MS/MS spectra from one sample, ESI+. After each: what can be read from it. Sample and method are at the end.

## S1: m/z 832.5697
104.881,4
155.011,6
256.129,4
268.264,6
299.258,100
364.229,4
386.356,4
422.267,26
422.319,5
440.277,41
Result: No confident match or formula. Retention 5.8 min.

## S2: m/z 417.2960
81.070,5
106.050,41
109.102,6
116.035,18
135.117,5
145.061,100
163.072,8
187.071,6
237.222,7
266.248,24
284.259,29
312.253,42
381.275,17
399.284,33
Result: Likely formula C21H40N2O6 ([M+H]+, ion C21H41N2O6+). Retention 5.9 min.
Candidates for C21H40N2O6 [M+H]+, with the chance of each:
CCCCCCCCCCCCCC(O)CC(=O)NCC(=O)NC(CO)C(=O)O (in silico): 15%
CC(C)CCCCCCCCCCC(O)CC(=O)NCC(=O)NC(CO)C(=O)O (in silico): 6%
not listed: 79%
Peaks:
m/z 381.275 C21H37N2O4+ (loss of 2 H2O)
m/z 312.253 C18H34NO3+
m/z 284.259 C17H34NO2+
m/z 266.248 C17H32NO+
m/z 237.222 C16H29O+
m/z 187.071 C7H11N2O4+
m/z 163.072 C5H11N2O4+
m/z 145.061 C5H9N2O3+
m/z 135.117 C10H15+
m/z 116.035 C4H6NO3+
m/z 109.102 C8H13+
m/z 106.050 C3H8NO3+
m/z 81.070 C6H9+

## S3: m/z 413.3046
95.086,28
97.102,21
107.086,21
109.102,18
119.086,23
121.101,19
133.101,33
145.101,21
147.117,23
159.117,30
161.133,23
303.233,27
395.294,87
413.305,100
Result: Level 3: related to the [M+H-H2O]+ ion of 9-acetyl-17-hydroxy-10,14-dimethyl-20-oxahexacyclo[11.9.0.0<2,10>.0<4,9>.0<14, 19>.0<19,21>]docosane, CC(=O)C12CCCCC1CC1C3CC4OC45CC(O)CCC5(C)C3CCC12C, with +C2H4O (+44.0262 Da). That gives C27H41O3+. Treat the relationship as a lead only. Retention 5.9 min.
Peaks:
m/z 413.305 precursor
m/z 395.294 C27H39O2+ (loss of H2O)
m/z 161.133 C12H17+
m/z 159.117 C12H15+
m/z 147.117 C11H15+
m/z 145.101 C11H13+
m/z 133.101 C10H13+
m/z 121.101 C9H13+
m/z 119.086 C9H11+
m/z 109.102 C8H13+
m/z 107.086 C8H11+
m/z 95.086 C7H11+

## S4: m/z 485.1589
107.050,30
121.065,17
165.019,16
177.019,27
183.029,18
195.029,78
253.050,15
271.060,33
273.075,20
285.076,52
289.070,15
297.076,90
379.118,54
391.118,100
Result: Likely formula C29H24O7 ([M+H]+, ion C29H25O7+). Retention 5.9 min.
Peaks:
m/z 391.118 C23H19O6+ (loss of C6H6O)
m/z 379.118 C22H19O6+
m/z 297.076 C17H13O5+
m/z 289.070 C15H13O6+
m/z 285.076 C16H13O5+
m/z 271.060 C15H11O5+
m/z 253.050 C15H9O4+
m/z 195.029 C9H7O5+
m/z 183.029 C8H7O5+
m/z 177.019 C9H5O4+
m/z 165.019 C8H5O4+
m/z 121.065 C8H9O+
m/z 107.050 C7H7O+

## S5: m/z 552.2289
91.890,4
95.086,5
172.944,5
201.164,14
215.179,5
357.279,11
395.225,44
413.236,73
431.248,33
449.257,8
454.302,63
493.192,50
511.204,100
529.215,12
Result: Not annotated. Retention 5.9 min.

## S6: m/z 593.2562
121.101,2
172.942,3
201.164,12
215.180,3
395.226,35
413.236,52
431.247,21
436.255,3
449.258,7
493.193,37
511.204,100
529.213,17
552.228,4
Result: No confident match or formula. Retention 5.9 min.

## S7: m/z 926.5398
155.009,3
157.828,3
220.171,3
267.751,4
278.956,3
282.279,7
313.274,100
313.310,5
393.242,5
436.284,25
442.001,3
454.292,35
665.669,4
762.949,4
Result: No confident match or formula. Retention 6.0 min.

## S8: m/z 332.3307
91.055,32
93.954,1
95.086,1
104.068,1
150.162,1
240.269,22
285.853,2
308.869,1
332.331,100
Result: Composition C23H42N+; not identified further. Likely class: Benzene and substituted derivatives. Retention 6.0 min.
Peaks:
m/z 332.331 precursor
m/z 240.269 C16H34N+ (loss of C7H8)
m/z 91.055 C7H7+

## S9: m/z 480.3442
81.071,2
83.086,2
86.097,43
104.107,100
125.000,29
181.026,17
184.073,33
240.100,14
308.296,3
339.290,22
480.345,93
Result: Likely formula C24H50NO6P ([M+H]+, ion C24H51NO6P+). Retention 6.1 min.
Peaks:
m/z 480.345 precursor
m/z 339.290 C21H39O3+
m/z 240.100 C8H19NO5P+
m/z 184.073 C5H15NO4P+
m/z 181.026 C5H10O5P+
m/z 125.000 C2H6O4P+
m/z 104.107 C5H14NO+
m/z 86.097 C5H12N+

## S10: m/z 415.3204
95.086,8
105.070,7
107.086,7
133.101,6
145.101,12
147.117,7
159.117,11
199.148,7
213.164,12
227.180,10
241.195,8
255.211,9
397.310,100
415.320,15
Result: [M+H-2H2O]+ of trihydroxycholestanoic acid (C27H46O5); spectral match. CC(CCCC(C)C1CCC2C3C(O)CC4CC(O)CCC4(C)C3CC(O)C12C)C(=O)O. Retention 6.1 min.
Peaks:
m/z 415.320 precursor
m/z 397.310 C27H41O2+ (loss of H2O)
m/z 255.211 C19H27+
m/z 241.195 C18H25+
m/z 227.180 C17H23+
m/z 213.164 C16H21+
m/z 199.148 C15H19+
m/z 159.117 C12H15+
m/z 147.117 C11H15+
m/z 145.101 C11H13+
m/z 133.101 C10H13+
m/z 107.086 C8H11+
m/z 105.070 C8H9+
m/z 95.086 C7H11+

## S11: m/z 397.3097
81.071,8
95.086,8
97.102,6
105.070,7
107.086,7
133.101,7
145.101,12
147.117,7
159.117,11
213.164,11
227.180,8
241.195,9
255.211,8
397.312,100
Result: Composition C27H41O2+; not identified further. Likely class: Steroids and steroid derivatives. Retention 6.1 min.
Peaks:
m/z 397.312 precursor
m/z 255.211 C19H27+
m/z 241.195 C18H25+
m/z 227.180 C17H23+
m/z 213.164 C16H21+
m/z 159.117 C12H15+
m/z 147.117 C11H15+
m/z 145.101 C11H13+
m/z 133.101 C10H13+
m/z 107.086 C8H11+
m/z 105.070 C8H9+
m/z 97.102 C7H13+
m/z 95.086 C7H11+
m/z 81.071 C6H9+

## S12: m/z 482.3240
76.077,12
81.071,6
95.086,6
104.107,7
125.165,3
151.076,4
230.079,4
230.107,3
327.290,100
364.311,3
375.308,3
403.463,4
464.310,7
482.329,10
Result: Likely formula C23H48NO7P ([M+H]+, ion C23H49NO7P+). Retention 6.2 min.
Candidates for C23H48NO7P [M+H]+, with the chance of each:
CCCCCCCCCCCCCCCCC(=O)OCC(O)COP(=O)(O)OCCNC (in silico): 17%
not listed: 83%
Peaks:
m/z 482.329 precursor
m/z 327.290 C20H39O3+
m/z 230.079 C6H17NO6P+
m/z 104.107 C5H14NO+
m/z 95.086 C7H11+
m/z 81.071 C6H9+
m/z 76.077 C3H10NO+

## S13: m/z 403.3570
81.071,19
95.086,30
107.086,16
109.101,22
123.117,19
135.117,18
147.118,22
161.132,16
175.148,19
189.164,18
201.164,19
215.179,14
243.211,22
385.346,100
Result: Composition C27H47O2+; not identified further. Likely class: Steroids and steroid derivatives. Retention 6.4 min.
Peaks:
m/z 385.346 C27H45O+ (loss of H2O)
m/z 243.211 C18H27+
m/z 215.179 C16H23+
m/z 201.164 C15H21+
m/z 189.164 C14H21+
m/z 175.148 C13H19+
m/z 161.132 C12H17+
m/z 147.118 C11H15+
m/z 135.117 C10H15+
m/z 123.117 C9H15+
m/z 109.101 C8H13+
m/z 107.086 C8H11+
m/z 95.086 C7H11+
m/z 81.071 C6H9+

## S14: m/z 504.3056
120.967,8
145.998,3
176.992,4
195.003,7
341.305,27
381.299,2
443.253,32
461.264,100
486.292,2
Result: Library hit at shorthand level: LPE 18:0 | C23H48NO7P | [M+Na]+. Retention 6.4 min.
Peaks:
m/z 461.264 C21H43NaO7P+ (loss of C2H5N)
m/z 443.253 C21H41NaO6P+ (loss of C2H7NO)
m/z 381.299 C21H42NaO4+
m/z 341.305 C21H41O3+
m/z 195.003 C3H9NaO6P+
m/z 176.992 C3H7NaO5P+
m/z 145.998 C2H6NNaO3P+

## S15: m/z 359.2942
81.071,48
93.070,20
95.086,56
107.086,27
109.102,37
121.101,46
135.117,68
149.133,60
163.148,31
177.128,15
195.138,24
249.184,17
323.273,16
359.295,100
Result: Neutral formula C24H40O3 ([M+H-H2O]+); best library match Lithocholic acid, SMILES CC(CCC(=O)O)C1CCC2C3CCC4CC(O)CCC4(C)C3CCC12C. Retention 6.5 min.
Peaks:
m/z 359.295 precursor
m/z 323.273 C24H35+ (loss of 2 H2O)
m/z 249.184 C16H25O2+
m/z 195.138 C12H19O2+
m/z 177.128 C12H17O+
m/z 163.148 C12H19+
m/z 149.133 C11H17+
m/z 135.117 C10H15+
m/z 121.101 C9H13+
m/z 109.102 C8H13+
m/z 107.086 C8H11+
m/z 95.086 C7H11+
m/z 93.070 C7H9+
m/z 81.071 C6H9+

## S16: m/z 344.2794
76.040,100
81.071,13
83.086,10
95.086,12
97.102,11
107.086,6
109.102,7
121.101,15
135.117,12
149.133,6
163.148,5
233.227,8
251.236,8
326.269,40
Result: Composition C19H38NO4+; not identified further. Retention 6.5 min.
Peaks:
m/z 326.269 C19H36NO3+ (loss of H2O)
m/z 251.236 C17H31O+ (loss of C2H7NO3)
m/z 233.227 C17H29+
m/z 163.148 C12H19+
m/z 149.133 C11H17+
m/z 135.117 C10H15+
m/z 121.101 C9H13+
m/z 109.102 C8H13+
m/z 107.086 C8H11+
m/z 97.102 C7H13+
m/z 95.086 C7H11+
m/z 83.086 C6H11+
m/z 81.071 C6H9+
m/z 76.040 C2H6NO2+

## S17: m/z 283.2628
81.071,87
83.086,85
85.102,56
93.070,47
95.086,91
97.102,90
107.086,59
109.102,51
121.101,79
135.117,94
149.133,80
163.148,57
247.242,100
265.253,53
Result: Composition C18H35O2+; not identified further. Retention 6.7 min.
Peaks:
m/z 265.253 C18H33O+ (loss of H2O)
m/z 247.242 C18H31+ (loss of 2 H2O)
m/z 149.133 C11H17+
m/z 135.117 C10H15+
m/z 121.101 C9H13+
m/z 109.102 C8H13+
m/z 107.086 C8H11+
m/z 97.102 C7H13+
m/z 95.086 C7H11+
m/z 93.070 C7H9+
m/z 85.102 C6H13+
m/z 83.086 C6H11+
m/z 81.071 C6H9+

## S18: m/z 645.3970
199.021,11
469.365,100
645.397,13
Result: Composition C35H58NaO9+; not identified further. Retention 6.8 min.
Peaks:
m/z 645.397 precursor
m/z 469.365 C29H50NaO3+
m/z 199.021 C6H8NaO6+

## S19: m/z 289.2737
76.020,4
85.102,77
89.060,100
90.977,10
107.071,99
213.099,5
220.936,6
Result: Likely formula C17H36O3 ([M+H]+, ion C17H37O3+). Retention 6.9 min.
Candidates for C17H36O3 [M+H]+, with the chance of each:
2-(2-tridecoxyethoxy)ethanol, CCCCCCCCCCCCCOCCOCCO: 39%
2-[2-(11-methyldodecoxy)ethoxy]ethanol, CC(C)CCCCCCCCCCOCCOCCO: 4%
CCC(C)CCCCCCCCCOCCOCCO (in silico): 3%
not listed: 54%
Peaks:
m/z 107.071 C4H11O3+
m/z 85.102 C6H13+

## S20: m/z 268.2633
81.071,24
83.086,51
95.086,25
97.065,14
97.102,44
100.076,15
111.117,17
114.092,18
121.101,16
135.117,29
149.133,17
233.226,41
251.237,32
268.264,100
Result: Composition C17H34NO+; not identified further. Likely class: Fatty Acyls. Retention 7.0 min.
Peaks:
m/z 268.264 precursor
m/z 251.237 C17H31O+ (loss of NH3)
m/z 233.226 C17H29+ (loss of H2O + NH3)
m/z 135.117 C10H15+
m/z 121.101 C9H13+
m/z 114.092 C6H12NO+
m/z 111.117 C8H15+
m/z 100.076 C5H10NO+
m/z 97.102 C7H13+
m/z 97.065 C6H9O+
m/z 95.086 C7H11+
m/z 83.086 C6H11+
m/z 81.071 C6H9+

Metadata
Source: Mus musculus
MS platform: Q Exactive
Preparation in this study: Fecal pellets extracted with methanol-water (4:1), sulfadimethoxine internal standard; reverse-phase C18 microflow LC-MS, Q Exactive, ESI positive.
This injection: material: feces; health: healthy; method: C18 reverse phase, ESI positive, Q Exactive, microflow; treatment: iron-deficient diet; extract: methanol-water (4:1); time: day 68
Dataset: 09182020 Mouse diet study microflow
